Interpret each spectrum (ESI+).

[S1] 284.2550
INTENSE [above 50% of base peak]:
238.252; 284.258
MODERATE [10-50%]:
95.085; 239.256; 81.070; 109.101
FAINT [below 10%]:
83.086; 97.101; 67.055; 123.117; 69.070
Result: Ion C17H34NO2+, likely [M+H]+ of C17H33NO2; structure open. Observed at 626 s.
Assigned peaks: 67.055: C5H7+; 81.070: C6H9+; 83.086: C6H11+; 95.085: C7H11+; 97.101: C7H13+; 109.101: C8H13+; 123.117: C9H15+; 238.252: C16H32N+ (loss of CH2O2); 284.258: precursor
Candidates for C17H33NO2 [M+H]+, with the chance of each: CCCCCCCCCCCC1CCCC(C(=O)O)N1 (in silico): 9%; CCCCCCC=CCCCCCCCC(N)C(=O)O (in silico): 8%; 5-dodecylpyrrolidine-2-carboxylic acid, CCCCCCCCCCCCC1CCC(C(=O)O)N1: 8%; not listed: 75%

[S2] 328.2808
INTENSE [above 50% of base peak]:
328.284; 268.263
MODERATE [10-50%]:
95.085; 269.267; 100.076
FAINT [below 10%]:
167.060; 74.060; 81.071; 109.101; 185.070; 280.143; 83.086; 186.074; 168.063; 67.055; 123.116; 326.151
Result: The ion is C19H38NO3+. Observed at 617 s.
Assigned peaks: 74.060: C3H8NO+; 81.071: C6H9+; 83.086: C6H11+; 95.085: C7H11+; 100.076: C5H10NO+; 109.101: C8H13+; 268.263: C17H34NO+ (loss of C2H4O2); 328.284: precursor

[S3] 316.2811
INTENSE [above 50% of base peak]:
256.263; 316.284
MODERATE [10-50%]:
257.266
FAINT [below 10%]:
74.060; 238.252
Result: Ion C18H38NO3+, likely [M+H]+ of C18H37NO3; structure open. Observed at 625 s.
Assigned peaks: 74.060: C3H8NO+; 256.263: C16H34NO+ (loss of C2H4O2); 316.284: precursor

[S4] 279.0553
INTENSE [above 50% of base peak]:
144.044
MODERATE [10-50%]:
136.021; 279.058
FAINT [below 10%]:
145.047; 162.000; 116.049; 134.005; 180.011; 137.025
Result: Ion C16H11N2OS+, likely [M+H]+ of C16H10N2OS; structure open. Observed at 648 s.
Assigned peaks: 116.049: C8H6N+; 134.005: C7H4NS+; 136.021: C7H6NS+; 144.044: C9H6NO+; 279.058: precursor
Candidates for C16H10N2OS [M+H]+, with the chance of each: O=C(c1nc2ccccc2s1)c1c[nH]c2ccccc12 (in silico): 21%; not listed: 79%

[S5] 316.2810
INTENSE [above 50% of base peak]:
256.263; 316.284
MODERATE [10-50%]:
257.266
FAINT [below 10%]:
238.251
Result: Ion C18H38NO3+, likely [M+H]+ of C18H37NO3; structure open. Observed at 624 s.
Assigned peaks: 256.263: C16H34NO+ (loss of C2H4O2); 316.284: precursor

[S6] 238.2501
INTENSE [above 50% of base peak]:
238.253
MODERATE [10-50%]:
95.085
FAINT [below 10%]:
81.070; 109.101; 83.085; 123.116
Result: The ion is C16H32N+. Observed at 627 s.
Assigned peaks: 81.070: C6H9+; 83.085: C6H11+; 95.085: C7H11+; 109.101: C8H13+; 123.116: C9H15+; 238.253: precursor

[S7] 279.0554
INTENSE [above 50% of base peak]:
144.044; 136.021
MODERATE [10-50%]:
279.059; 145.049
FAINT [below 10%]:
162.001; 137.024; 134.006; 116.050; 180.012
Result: Ion C16H11N2OS+, likely [M+H]+ of C16H10N2OS; structure open. Observed at 646 s.
Assigned peaks: 116.050: C8H6N+; 134.006: C7H4NS+; 136.021: C7H6NS+; 144.044: C9H6NO+; 279.059: precursor
Candidates for C16H10N2OS [M+H]+, with the chance of each: O=C(c1nc2ccccc2s1)c1c[nH]c2ccccc12 (in silico): 21%; not listed: 79%

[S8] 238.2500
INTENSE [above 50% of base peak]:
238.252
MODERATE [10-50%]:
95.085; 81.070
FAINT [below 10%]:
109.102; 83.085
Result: The ion is C16H32N+. Observed at 626 s.
Assigned peaks: 81.070: C6H9+; 83.085: C6H11+; 95.085: C7H11+; 109.102: C8H13+; 238.252: precursor

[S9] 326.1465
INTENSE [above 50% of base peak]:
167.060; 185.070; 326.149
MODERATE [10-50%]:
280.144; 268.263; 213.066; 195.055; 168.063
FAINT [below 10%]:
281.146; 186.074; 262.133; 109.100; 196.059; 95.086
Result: Ion C18H20N3O3+, likely [M+H]+ of C18H19N3O3; structure open. Observed at 622 s.
Assigned peaks: 167.060: C11H7N2+; 185.070: C11H9N2O+; 195.055: C12H7N2O+; 213.066: C12H9N2O2+; 262.133: C17H16N3+ (loss of CH2O2 + H2O); 280.144: C17H18N3O+ (loss of CH2O2); 326.149: precursor
Candidates for C18H19N3O3 [M+H]+, with the chance of each: CCC(C)C(NC(=O)c1cc2c(cn1)[nH]c1ccccc12)C(=O)O: 12%; CCC(C)C(NC(=O)c1nccc2c1[nH]c1ccccc12)C(=O)O (in silico): 9%; CC(C)CC(NC(=O)c1cc2c(cn1)[nH]c1ccccc12)C(=O)O: 5%; not listed: 74%

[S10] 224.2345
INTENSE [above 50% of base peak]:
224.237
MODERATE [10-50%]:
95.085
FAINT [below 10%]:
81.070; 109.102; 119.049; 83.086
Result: The ion is C15H30N+. Observed at 586 s.
Assigned peaks: 81.070: C6H9+; 83.086: C6H11+; 95.085: C7H11+; 109.102: C8H13+; 224.237: precursor

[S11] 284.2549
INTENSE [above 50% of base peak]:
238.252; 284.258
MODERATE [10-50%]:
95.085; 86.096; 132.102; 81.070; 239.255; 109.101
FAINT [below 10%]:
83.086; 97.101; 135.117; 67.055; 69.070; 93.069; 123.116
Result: Ion C17H34NO2+, likely [M+H]+ of C17H33NO2; structure open. Observed at 624 s.
Assigned peaks: 67.055: C5H7+; 69.070: C5H9+; 81.070: C6H9+; 83.086: C6H11+; 86.096: C5H12N+; 93.069: C7H9+; 95.085: C7H11+; 97.101: C7H13+; 109.101: C8H13+; 132.102: C6H14NO2+; 135.117: C10H15+; 238.252: C16H32N+ (loss of CH2O2); 284.258: precursor
Candidates for C17H33NO2 [M+H]+, with the chance of each: CCCCCCCCCCCC1CCCC(C(=O)O)N1 (in silico): 9%; CCCCCCC=CCCCCCCCC(N)C(=O)O (in silico): 8%; 5-dodecylpyrrolidine-2-carboxylic acid, CCCCCCCCCCCCC1CCC(C(=O)O)N1: 8%; not listed: 75%

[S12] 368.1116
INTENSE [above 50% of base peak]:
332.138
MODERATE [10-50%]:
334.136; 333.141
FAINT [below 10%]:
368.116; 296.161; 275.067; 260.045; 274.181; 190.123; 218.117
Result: No confident match or formula. Observed at 627 s.

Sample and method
Organism: Burkholderia
Instrument: impact
Strain: Burkholderia cenocepacia K56-2
Time: 48 h
Medium: LB
Extract: ethyl acetate
Project: Burkholderia trimethoprim LB
